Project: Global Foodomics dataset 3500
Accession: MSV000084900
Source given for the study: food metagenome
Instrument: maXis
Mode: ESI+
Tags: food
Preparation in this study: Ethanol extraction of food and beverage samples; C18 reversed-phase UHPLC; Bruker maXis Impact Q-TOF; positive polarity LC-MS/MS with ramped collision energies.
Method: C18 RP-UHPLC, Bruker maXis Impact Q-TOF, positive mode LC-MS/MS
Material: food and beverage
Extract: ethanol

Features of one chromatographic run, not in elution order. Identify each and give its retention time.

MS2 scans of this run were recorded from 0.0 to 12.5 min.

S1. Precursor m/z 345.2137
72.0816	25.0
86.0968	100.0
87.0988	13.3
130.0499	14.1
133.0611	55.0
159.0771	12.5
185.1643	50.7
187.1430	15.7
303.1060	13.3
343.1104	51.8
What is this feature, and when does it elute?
Ion C15H29N4O5+, likely [M+H]+ of C15H28N4O5; structure open. Class: Polypeptides. tR 27 s.
Peaks: m/z 187.1430 C9H19N2O2+ (loss of C6H10N2O3); m/z 185.1643 C10H21N2O+ (loss of C5H8N2O4); m/z 159.0771 C6H11N2O3+ (loss of C9H18N2O2); m/z 133.0611 C4H9N2O3+; m/z 130.0499 C5H8NO3+; m/z 86.0968 C5H12N+; m/z 72.0816 C4H10N+

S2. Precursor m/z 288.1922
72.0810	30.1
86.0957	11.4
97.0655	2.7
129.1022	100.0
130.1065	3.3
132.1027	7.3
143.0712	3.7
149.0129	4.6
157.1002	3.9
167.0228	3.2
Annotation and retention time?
Ion C13H26N3O4+, likely [M+H]+ of C13H25N3O4; structure open. Class: Carboxylic acids and derivatives. tR 146 s.
Candidates for C13H25N3O4 [M+H]+, with the chance of each: Gly-Val-Leu, CC(C)CC(NC(=O)C(NC(=O)CN)C(C)C)C(=O)O 32%; Gly-Val-Ile, CCC(C)C(NC(=O)C(NC(=O)CN)C(C)C)C(=O)O 7%; none of these 61%
Peaks: m/z 132.1027 C6H14NO2+ (loss of C7H12N2O2); m/z 129.1022 C6H13N2O+ (loss of C7H13NO3); m/z 86.0957 C5H12N+; m/z 72.0810 C4H10N+

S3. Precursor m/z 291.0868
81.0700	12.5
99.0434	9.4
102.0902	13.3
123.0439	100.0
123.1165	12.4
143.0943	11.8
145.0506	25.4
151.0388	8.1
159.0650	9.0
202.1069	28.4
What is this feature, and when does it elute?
Ion C15H15O6+, likely [M+H]+ of C15H14O6; structure open. tR 195 s.
Candidates for C15H14O6 [M+H]+, with the chance of each: 3-Hydroxyphloretin, O=C(CCc1ccc(O)c(O)c1)c1c(O)cc(O)cc1O 11%; none of these 89%
Peaks: m/z 159.0650 C7H11O4+ (loss of C8H4O2); m/z 151.0388 C8H7O3+ (loss of C7H8O3); m/z 123.0439 C7H7O2+ (loss of C8H8O4); m/z 99.0434 C5H7O2+ (loss of C10H8O4); m/z 81.0700 C6H9+

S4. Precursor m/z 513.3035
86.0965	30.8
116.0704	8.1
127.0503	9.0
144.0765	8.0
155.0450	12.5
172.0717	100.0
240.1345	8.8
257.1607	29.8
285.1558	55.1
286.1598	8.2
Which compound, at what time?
Ion C23H41N6O7+, likely [M+H]+ of C23H40N6O7; structure open. Class: Polypeptides. tR 191 s.
Peaks: m/z 285.1558 C12H21N4O4+; m/z 257.1607 C11H21N4O3+; m/z 240.1345 C11H18N3O3+; m/z 172.0717 C6H10N3O3+; m/z 155.0450 C6H7N2O3+; m/z 144.0765 C5H10N3O2+; m/z 127.0503 C5H7N2O2+; m/z 116.0704 C5H10NO2+; m/z 86.0965 C5H12N+

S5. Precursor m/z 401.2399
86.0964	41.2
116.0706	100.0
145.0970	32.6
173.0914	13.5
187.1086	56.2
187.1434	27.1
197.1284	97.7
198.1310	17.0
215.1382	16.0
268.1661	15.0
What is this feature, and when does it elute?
Ion C18H33N4O6+, likely [M+H]+ of C18H32N4O6; structure open. Class: Polypeptides. tR 142 s.
Candidates for C18H32N4O6 [M+H]+, with the chance of each: CC(C)CC(N)C(=O)NC(C(=O)NC(C)C(=O)N1CCCC1C(=O)O)C(C)O (in silico) 13%; CCC(C)C(N)C(=O)NC(C(=O)NC(C)C(=O)N1CCCC1C(=O)O)C(C)O (in silico) 6%; none of these 81%
Peaks: m/z 268.1661 C13H22N3O3+ (loss of C5H11NO3); m/z 215.1382 C10H19N2O3+ (loss of C8H14N2O3); m/z 197.1284 C10H17N2O2+; m/z 187.1434 C9H19N2O2+; m/z 187.1086 C8H15N2O3+; m/z 173.0914 C7H13N2O3+; m/z 145.0970 C6H13N2O2+; m/z 116.0706 C5H10NO2+; m/z 86.0964 C5H12N+

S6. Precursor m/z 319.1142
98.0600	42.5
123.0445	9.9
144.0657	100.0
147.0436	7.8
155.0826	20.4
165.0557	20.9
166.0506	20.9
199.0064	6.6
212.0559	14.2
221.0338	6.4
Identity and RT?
Ion C12H19N2O8+, likely [M+H]+ of C12H18N2O8; structure open. tR 97 s.
Peaks: m/z 212.0559 C9H10NO5+ (loss of C3H9NO3); m/z 166.0506 C8H8NO3+ (loss of C4H11NO5); m/z 147.0436 C9H7O2+ (loss of C3H12N2O6); m/z 144.0657 C6H10NO3+ (loss of C6H9NO5); m/z 123.0445 C7H7O2+ (loss of C5H12N2O6); m/z 98.0600 C5H8NO+

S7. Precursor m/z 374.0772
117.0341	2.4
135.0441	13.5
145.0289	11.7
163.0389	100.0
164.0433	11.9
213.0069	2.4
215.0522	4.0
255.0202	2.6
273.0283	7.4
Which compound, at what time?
Ion C15H15F3N3O3S+; neutral C15H14F3N3O3S, RDBE 9; structure open. tR 127 s.
Peaks: m/z 273.0283 C14H7F2N2S+ (loss of CH8FNO3); m/z 135.0441 C8H7O2+

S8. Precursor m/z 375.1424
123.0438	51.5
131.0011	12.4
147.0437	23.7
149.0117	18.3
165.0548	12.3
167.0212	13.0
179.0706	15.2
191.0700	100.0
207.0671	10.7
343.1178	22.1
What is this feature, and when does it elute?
Ion C20H23O7+, likely [M+H]+ of C20H22O7; structure open. tR 297 s.
Peaks: m/z 343.1178 C19H19O6+ (loss of CH4O); m/z 191.0700 C11H11O3+ (loss of C9H12O4); m/z 179.0706 C10H11O3+ (loss of C10H12O4); m/z 165.0548 C9H9O3+; m/z 147.0437 C9H7O2+; m/z 123.0438 C7H7O2+

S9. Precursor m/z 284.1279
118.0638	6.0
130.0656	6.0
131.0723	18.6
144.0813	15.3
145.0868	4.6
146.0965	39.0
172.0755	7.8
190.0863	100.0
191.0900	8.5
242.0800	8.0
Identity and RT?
Ion C17H18NO3+, likely [M+H]+ of C17H17NO3; structure open. tR 276 s.
Peaks: m/z 242.0800 C14H12NO3+ (loss of C3H6); m/z 190.0863 C11H12NO2+ (loss of C6H6O); m/z 172.0755 C11H10NO+ (loss of C6H8O2); m/z 146.0965 C10H12N+ (loss of C7H6O3); m/z 144.0813 C10H10N+ (loss of C7H8O3); m/z 131.0723 C9H9N+•; m/z 130.0656 C9H8N+ (loss of C8H10O3)

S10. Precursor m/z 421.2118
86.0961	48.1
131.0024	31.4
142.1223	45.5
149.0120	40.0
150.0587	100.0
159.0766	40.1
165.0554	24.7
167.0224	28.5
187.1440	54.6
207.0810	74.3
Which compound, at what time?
Ion C17H33N4O6S+, likely [M+H]+ of C17H32N4O6S; structure open. Class: Polypeptides. tR 137 s.
Candidates for C17H32N4O6S [M+H]+, with the chance of each: CSCCC(NC(=O)CNC(=O)C(NC(=O)C(N)CC(C)C)C(C)O)C(=O)O (in silico) 6%; CCC(C)C(N)C(=O)NC(C(=O)NCC(=O)NC(CCSC)C(=O)O)C(C)O (in silico) 4%; none of these 90%
Peaks: m/z 207.0810 C15H11O+; m/z 187.1440 C9H19N2O2+; m/z 165.0554 C9H9O3+; m/z 159.0766 C6H11N2O3+; m/z 150.0587 C5H12NO2S+; m/z 142.1223 C8H16NO+; m/z 86.0961 C5H12N+

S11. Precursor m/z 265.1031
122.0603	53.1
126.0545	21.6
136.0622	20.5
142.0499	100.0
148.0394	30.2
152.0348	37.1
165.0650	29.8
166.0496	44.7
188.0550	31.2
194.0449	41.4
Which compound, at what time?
Ion formula C9H17N2O7+; adduct and structure open. tR 20 s.
Peaks: m/z 194.0449 C9H8NO4+ (loss of H9NO3); m/z 188.0550 C7H10NO5+ (loss of C2H7NO2); m/z 166.0496 C8H8NO3+ (loss of CH9NO4); m/z 165.0650 C8H9N2O2+ (loss of CH8O5); m/z 152.0348 C7H6NO3+ (loss of C2H11NO4); m/z 148.0394 C8H6NO2+ (loss of CH11NO5); m/z 142.0499 C6H8NO3+ (loss of C3H9NO4); m/z 136.0622 C7H8N2O+•; m/z 126.0545 C6H8NO2+ (loss of C3H9NO5); m/z 122.0603 C7H8NO+ (loss of C2H9NO6)

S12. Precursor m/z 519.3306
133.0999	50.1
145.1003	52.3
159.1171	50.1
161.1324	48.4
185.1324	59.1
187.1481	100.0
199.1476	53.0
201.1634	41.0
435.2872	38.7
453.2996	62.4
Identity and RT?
Ion C30H47O7+, likely [M+H]+ of C30H46O7; structure open. tR 263 s.
Peaks: m/z 453.2996 C29H41O4+ (loss of CH6O3); m/z 201.1634 C15H21+; m/z 199.1476 C15H19+; m/z 187.1481 C14H19+; m/z 185.1324 C14H17+; m/z 161.1324 C12H17+; m/z 159.1171 C12H15+; m/z 145.1003 C11H13+

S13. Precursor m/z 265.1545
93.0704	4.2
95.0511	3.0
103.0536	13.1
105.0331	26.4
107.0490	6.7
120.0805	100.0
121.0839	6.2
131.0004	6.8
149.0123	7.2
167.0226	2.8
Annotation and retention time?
Ion C14H21N2O3+, likely [M+H]+ of C14H20N2O3; structure open. Class: Carboxylic acids and derivatives. tR 98 s.
Peaks: m/z 120.0805 C8H10N+ (loss of C6H11NO3); m/z 107.0490 C7H7O+ (loss of C7H14N2O2); m/z 105.0331 C7H5O+ (loss of C7H16N2O2); m/z 103.0536 C8H7+ (loss of C6H14N2O3); m/z 93.0704 C7H9+ (loss of C7H12N2O3)

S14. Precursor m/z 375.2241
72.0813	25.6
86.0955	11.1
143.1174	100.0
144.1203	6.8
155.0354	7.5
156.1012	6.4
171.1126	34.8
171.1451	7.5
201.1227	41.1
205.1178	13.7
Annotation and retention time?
Ion C16H31N4O6+, likely [M+H]+ of C16H30N4O6; structure open. tR 35 s.
Peaks: m/z 205.1178 C8H17N2O4+ (loss of C8H14N2O2); m/z 201.1227 C9H17N2O3+ (loss of C7H14N2O3); m/z 171.1126 C8H15N2O2+; m/z 156.1012 C8H14NO2+; m/z 143.1174 C7H15N2O+; m/z 86.0955 C5H12N+; m/z 72.0813 C4H10N+

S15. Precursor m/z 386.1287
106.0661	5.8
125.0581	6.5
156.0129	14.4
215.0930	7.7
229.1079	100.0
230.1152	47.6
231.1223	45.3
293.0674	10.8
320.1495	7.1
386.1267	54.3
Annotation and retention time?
Ion C18H20N5O3S+, likely [M+H]+ of C18H19N5O3S; structure open. Class: Benzene and substituted derivatives. tR 321 s.
Candidates for C18H19N5O3S [M+H]+, with the chance of each: Nc1ccc(S(=O)(=O)Nc2nc3ccccc3nc2N2CCOCC2)cc1 11%; none of these 89%
Peaks: m/z 386.1267 precursor; m/z 320.1495 C18H18N5O+ (loss of H2O2S); m/z 293.0674 C15H9N4O3+ (loss of C3H11NS); m/z 230.1152 C12H14N4O+•; m/z 229.1079 C12H13N4O+ (loss of C6H7NO2S); m/z 215.0930 C11H11N4O+ (loss of C7H9NO2S)

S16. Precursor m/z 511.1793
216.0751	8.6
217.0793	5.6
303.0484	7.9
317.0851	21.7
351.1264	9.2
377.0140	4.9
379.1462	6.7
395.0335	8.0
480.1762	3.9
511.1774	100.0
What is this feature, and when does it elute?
Ion C22H32NaO12+, likely [M+Na]+ of C22H32O12; structure open. Class: Organooxygen compounds. tR 211 s.
Peaks: m/z 511.1774 precursor; m/z 351.1264 C12H24NaO10+ (loss of C10H8O2); m/z 317.0851 C11H18NaO9+ (loss of C11H14O3); m/z 216.0751 C11H13NaO3+•

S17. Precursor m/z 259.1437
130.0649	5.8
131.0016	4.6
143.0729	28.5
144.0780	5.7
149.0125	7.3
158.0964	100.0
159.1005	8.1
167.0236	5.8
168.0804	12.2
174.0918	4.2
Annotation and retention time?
Ion C15H19N2O2+, likely [M+H]+ of C15H18N2O2; structure open. tR 212 s.
Candidates for C15H18N2O2 [M+H]+, with the chance of each: CCOC(=O)C1Cc2c([nH]c3ccccc23)C(C)N1 41%; CCOC(=O)C1NCc2[nH]c3ccccc3c2C1C 10%; CCOC(=O)C1Cc2c[nH]c3cccc(c23)C(C)N1 (in silico) 3%; none of these 46%
Peaks: m/z 174.0918 C11H12NO+ (loss of C4H7NO); m/z 168.0804 C12H10N+ (loss of C3H9NO2); m/z 158.0964 C11H12N+ (loss of C4H7NO2); m/z 143.0729 C10H9N+•; m/z 130.0649 C9H8N+ (loss of C6H11NO2)

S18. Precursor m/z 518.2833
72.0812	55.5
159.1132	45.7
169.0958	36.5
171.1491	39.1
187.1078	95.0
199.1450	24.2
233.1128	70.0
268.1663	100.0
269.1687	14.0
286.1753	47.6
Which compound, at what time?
Ion C22H40N5O9+, likely [M+H]+ of C22H39N5O9; structure open. tR 141 s.
Candidates for C22H39N5O9 [M+H]+, with the chance of each: CC(C)C(N)C(=O)NC(CO)C(=O)NC(C(=O)NC(C(=O)NC(CC(=O)O)C(=O)O)C(C)C)C(C)C (in silico) 11%; CC(C)C(NC(=O)C(N)CO)C(=O)NC(C(=O)NC(C(=O)NC(CC(=O)O)C(=O)O)C(C)C)C(C)C (in silico) 5%; none of these 84%
Peaks: m/z 286.1753 C13H24N3O4+; m/z 268.1663 C13H22N3O3+; m/z 233.1128 C9H17N2O5+; m/z 187.1078 C8H15N2O3+; m/z 171.1491 C9H19N2O+; m/z 169.0958 C6H11N5O+•; m/z 159.1132 C7H15N2O2+; m/z 72.0812 C4H10N+

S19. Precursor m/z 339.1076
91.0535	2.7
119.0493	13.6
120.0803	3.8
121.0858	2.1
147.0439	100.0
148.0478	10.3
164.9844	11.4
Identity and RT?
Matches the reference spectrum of 1,3,4-trihydroxy-5-[(E)-3-(4-hydroxyphenyl)prop-2-enoyl]oxycyclohexane-1-carboxylic acid. Formula C16H18O8, ion [M+H]+, structure O=C(C=Cc1ccc(O)cc1)OC1CC(O)(C(=O)O)CC(O)C1O. Ambiguous: 4-P-Coumaroylquinic acid (O=C(C=Cc1ccc(O)cc1)OC1C(O)CC(O)(C(=O)O)CC1O) fits too. Compound class: Organic oxygen compounds > Organooxygen compounds. tR 165 s.
Peaks: m/z 147.0439 C9H7O2+ (loss of C7H12O6); m/z 119.0493 C8H7O+; m/z 91.0535 C7H7+

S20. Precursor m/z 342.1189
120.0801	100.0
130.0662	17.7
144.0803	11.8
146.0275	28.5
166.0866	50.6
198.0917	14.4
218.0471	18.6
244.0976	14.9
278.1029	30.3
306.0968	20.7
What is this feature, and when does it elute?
Ion C15H20NO8+, likely [M+H]+ of C15H19NO8; structure open. Class: Carboxylic acids and derivatives. tR 31 s.
Candidates for C15H19NO8 [M+H]+, with the chance of each: O=C(O)C(Cc1ccccc1)NCC(=O)C(O)C(O)C(O)C(=O)O 13%; O=C(O)C(Cc1ccccc1)NC(=O)C1OC(O)C(O)C(O)C1O (in silico) 11%; none of these 76%
Peaks: m/z 306.0968 C15H16NO6+ (loss of 2 H2O); m/z 278.1029 C14H16NO5+ (loss of CH2O2 + H2O); m/z 244.0976 C14H14NO3+ (loss of CH6O5); m/z 198.0917 C13H12NO+ (loss of C2H8O7); m/z 166.0866 C9H12NO2+ (loss of C6H8O6); m/z 144.0803 C10H10N+ (loss of C5H10O8); m/z 120.0801 C8H10N+

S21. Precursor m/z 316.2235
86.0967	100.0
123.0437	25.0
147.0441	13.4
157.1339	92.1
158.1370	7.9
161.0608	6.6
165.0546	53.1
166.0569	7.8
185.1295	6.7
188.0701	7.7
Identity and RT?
Ion C15H30N3O4+, likely [M+H]+ of C15H29N3O4; structure open. tR 178 s.
Peaks: m/z 165.0546 C9H9O3+ (loss of C6H21N3O); m/z 157.1339 C8H17N2O+ (loss of C7H13NO3); m/z 147.0441 C9H7O2+ (loss of C6H23N3O2); m/z 123.0437 C7H7O2+ (loss of C8H23N3O2); m/z 86.0967 C5H12N+

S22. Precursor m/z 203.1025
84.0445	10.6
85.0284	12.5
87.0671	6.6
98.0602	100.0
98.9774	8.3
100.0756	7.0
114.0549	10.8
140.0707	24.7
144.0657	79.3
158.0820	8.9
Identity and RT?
Ion formula C8H15N2O4+; adduct and structure open. Class: Carboxylic acids and derivatives. tR 19 s.
Peaks: m/z 158.0820 C7H12NO3+ (loss of CH3NO); m/z 144.0657 C6H10NO3+ (loss of C2H5NO); m/z 140.0707 C7H10NO2+ (loss of CH5NO2); m/z 114.0549 C5H8NO2+ (loss of C3H7NO2); m/z 100.0756 C5H10NO+ (loss of C3H5NO3); m/z 98.0602 C5H8NO+ (loss of C3H7NO3); m/z 85.0284 C4H5O2+ (loss of C4H10N2O2); m/z 84.0445 C4H6NO+ (loss of C4H9NO3)

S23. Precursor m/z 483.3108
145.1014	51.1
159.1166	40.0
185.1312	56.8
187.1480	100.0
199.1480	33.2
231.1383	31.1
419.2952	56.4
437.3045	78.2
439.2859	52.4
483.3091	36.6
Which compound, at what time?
Ion formula C30H43O5+; adduct and structure open. tR 254 s.
Peaks: m/z 483.3091 precursor; m/z 437.3045 C29H41O3+ (loss of CH2O2); m/z 419.2952 C29H39O2+ (loss of CH2O2 + H2O); m/z 231.1383 C15H19O2+; m/z 199.1480 C15H19+; m/z 187.1480 C14H19+; m/z 159.1166 C12H15+; m/z 145.1014 C11H13+

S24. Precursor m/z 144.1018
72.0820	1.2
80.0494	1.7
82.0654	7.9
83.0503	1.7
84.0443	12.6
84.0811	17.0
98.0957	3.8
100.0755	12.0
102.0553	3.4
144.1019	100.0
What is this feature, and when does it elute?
Ion formula C7H14NO2+; adduct and structure open. tR 18 s.
Peaks: m/z 144.1019 precursor; m/z 102.0553 C4H8NO2+ (loss of C3H6); m/z 100.0755 C5H10NO+ (loss of C2H4O); m/z 98.0957 C6H12N+ (loss of CH2O2); m/z 84.0811 C5H10N+ (loss of C2H4O2); m/z 84.0443 C4H6NO+ (loss of C3H8O); m/z 82.0654 C5H8N+ (loss of C2H6O2); m/z 80.0494 C5H6N+ (loss of C2H8O2)

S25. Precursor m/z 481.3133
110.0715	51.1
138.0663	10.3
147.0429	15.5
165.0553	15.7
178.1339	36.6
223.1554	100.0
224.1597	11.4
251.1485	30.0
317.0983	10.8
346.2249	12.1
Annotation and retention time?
Ion C23H41N6O5+, likely [M+H]+ of C23H40N6O5; structure open. Class: Polypeptides. tR 164 s.
Candidates for C23H40N6O5 [M+H]+, with the chance of each: CC(C)CC(NC(=O)C(N)Cc1cnc[nH]1)C(=O)NC(CC(C)C)C(=O)NC(C(=O)O)C(C)C (in silico) 6%; CCC(C)C(NC(=O)C(N)Cc1cnc[nH]1)C(=O)NC(CC(C)C)C(=O)NC(C(=O)O)C(C)C (in silico) 4%; none of these 90%
Peaks: m/z 346.2249 C20H30N2O3+•; m/z 223.1554 C11H19N4O+; m/z 178.1339 C10H16N3+; m/z 165.0553 C9H9O3+; m/z 147.0429 C7H5N3O+•; m/z 138.0663 C6H8N3O+; m/z 110.0715 C5H8N3+

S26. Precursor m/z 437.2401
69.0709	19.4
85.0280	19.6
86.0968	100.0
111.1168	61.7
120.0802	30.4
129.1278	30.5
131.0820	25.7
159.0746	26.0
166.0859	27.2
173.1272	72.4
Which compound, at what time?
Ion C21H33N4O6+, likely [M+H]+ of C21H32N4O6; structure open. Class: Polypeptides. tR 197 s.
Candidates for C21H32N4O6 [M+H]+, with the chance of each: CCC(C)C(NC(=O)C(CO)NC(=O)C(C)N)C(=O)NC(Cc1ccccc1)C(=O)O (in silico) 12%; CC(C)CC(NC(=O)C(CO)NC(=O)C(C)N)C(=O)NC(Cc1ccccc1)C(=O)O (in silico) 3%; none of these 85%
Peaks: m/z 166.0859 C9H12NO2+; m/z 131.0820 C5H11N2O2+; m/z 129.1278 C8H17O+; m/z 120.0802 C8H10N+; m/z 111.1168 C8H15+; m/z 86.0968 C5H12N+; m/z 85.0280 C4H5O2+

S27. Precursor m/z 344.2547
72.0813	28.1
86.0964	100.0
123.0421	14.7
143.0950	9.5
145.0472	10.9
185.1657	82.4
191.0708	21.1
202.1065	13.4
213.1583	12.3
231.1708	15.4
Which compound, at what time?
Ion C17H34N3O4+, likely [M+H]+ of C17H33N3O4; structure open. Class: Polypeptides. tR 197 s.
Peaks: m/z 231.1708 C11H23N2O3+ (loss of C6H11NO); m/z 202.1065 C9H16NO4+ (loss of C8H18N2); m/z 185.1657 C10H21N2O+ (loss of C7H13NO3); m/z 123.0421 C5H5N3O+•; m/z 86.0964 C5H12N+; m/z 72.0813 C4H10N+

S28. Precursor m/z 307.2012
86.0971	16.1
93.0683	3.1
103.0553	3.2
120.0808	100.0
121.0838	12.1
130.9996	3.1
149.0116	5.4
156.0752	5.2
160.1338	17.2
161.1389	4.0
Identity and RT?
Ion C17H27N2O3+, likely [M+H]+ of C17H26N2O3; structure open. Class: Carboxylic acids and derivatives. tR 240 s.
Candidates for C17H26N2O3 [M+H]+, with the chance of each: CCOC(=O)C(CC(C)C)NC(=O)C(N)Cc1ccccc1 (in silico) 20%; none of these 80%
Peaks: m/z 160.1338 C8H18NO2+ (loss of C9H9NO); m/z 120.0808 C8H10N+ (loss of C9H17NO3); m/z 86.0971 C5H12N+

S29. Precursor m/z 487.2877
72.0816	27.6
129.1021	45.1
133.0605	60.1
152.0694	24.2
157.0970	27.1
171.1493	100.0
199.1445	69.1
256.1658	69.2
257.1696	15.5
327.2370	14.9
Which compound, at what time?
Ion C21H39N6O7+, likely [M+H]+ of C21H38N6O7; structure open. Class: Polypeptides. tR 84 s.
Candidates for C21H38N6O7 [M+H]+, with the chance of each: CC(C)C(N)C(=O)NC(C(=O)NCC(=O)NC(C(=O)NC(CC(N)=O)C(=O)O)C(C)C)C(C)C (in silico) 15%; CC(C)C(N)C(=O)NCC(=O)NC(C(=O)NC(C(=O)NC(CC(N)=O)C(=O)O)C(C)C)C(C)C (in silico) 7%; none of these 78%
Peaks: m/z 256.1658 C12H22N3O3+; m/z 199.1445 C10H19N2O2+; m/z 171.1493 C9H19N2O+; m/z 157.0970 C7H13N2O2+; m/z 152.0694 C6H8N4O+•; m/z 133.0605 C4H9N2O3+; m/z 129.1021 C6H13N2O+; m/z 72.0816 C4H10N+

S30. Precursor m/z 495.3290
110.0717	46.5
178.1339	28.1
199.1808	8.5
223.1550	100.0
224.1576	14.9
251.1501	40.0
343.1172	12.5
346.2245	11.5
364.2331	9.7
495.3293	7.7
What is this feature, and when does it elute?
Ion C24H43N6O5+, likely [M+H]+ of C24H42N6O5; structure open. tR 183 s.
Peaks: m/z 495.3293 precursor; m/z 364.2331 C18H30N5O3+ (loss of C6H13NO2); m/z 346.2245 C18H28N5O2+ (loss of C6H15NO3); m/z 251.1501 C12H19N4O2+; m/z 223.1550 C11H19N4O+; m/z 199.1808 C11H23N2O+; m/z 178.1339 C10H16N3+; m/z 110.0717 C5H8N3+

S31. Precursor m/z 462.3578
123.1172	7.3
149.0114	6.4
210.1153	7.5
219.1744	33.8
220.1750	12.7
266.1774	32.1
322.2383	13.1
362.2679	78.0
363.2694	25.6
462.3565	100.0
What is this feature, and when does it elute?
Ion C28H48NO4+, likely [M+H]+ of C28H47NO4; structure open. tR 322 s.
Candidates for C28H47NO4 [M+H]+, with the chance of each: CC(C)(C)c1cc(CCC(=O)OCCN2C(C)(C)CC(O)CC2(C)C)cc(C(C)(C)C)c1O (in silico) 21%; CC(C)(C)c1cc(CCC(=O)OC2CC(C)(C)N(CCO)C(C)(C)C2)cc(C(C)(C)C)c1O 4%; CCCCc1cc(CCC(=O)OCCN2C(C)(C)CC(O)CC2(C)C)cc(CCCC)c1O 4%; none of these 71%
Peaks: m/z 462.3565 precursor; m/z 362.2679 C22H36NO3+ (loss of C6H12O); m/z 322.2383 C19H32NO3+ (loss of C9H16O); m/z 219.1744 C15H23O+; m/z 123.1172 C9H15+
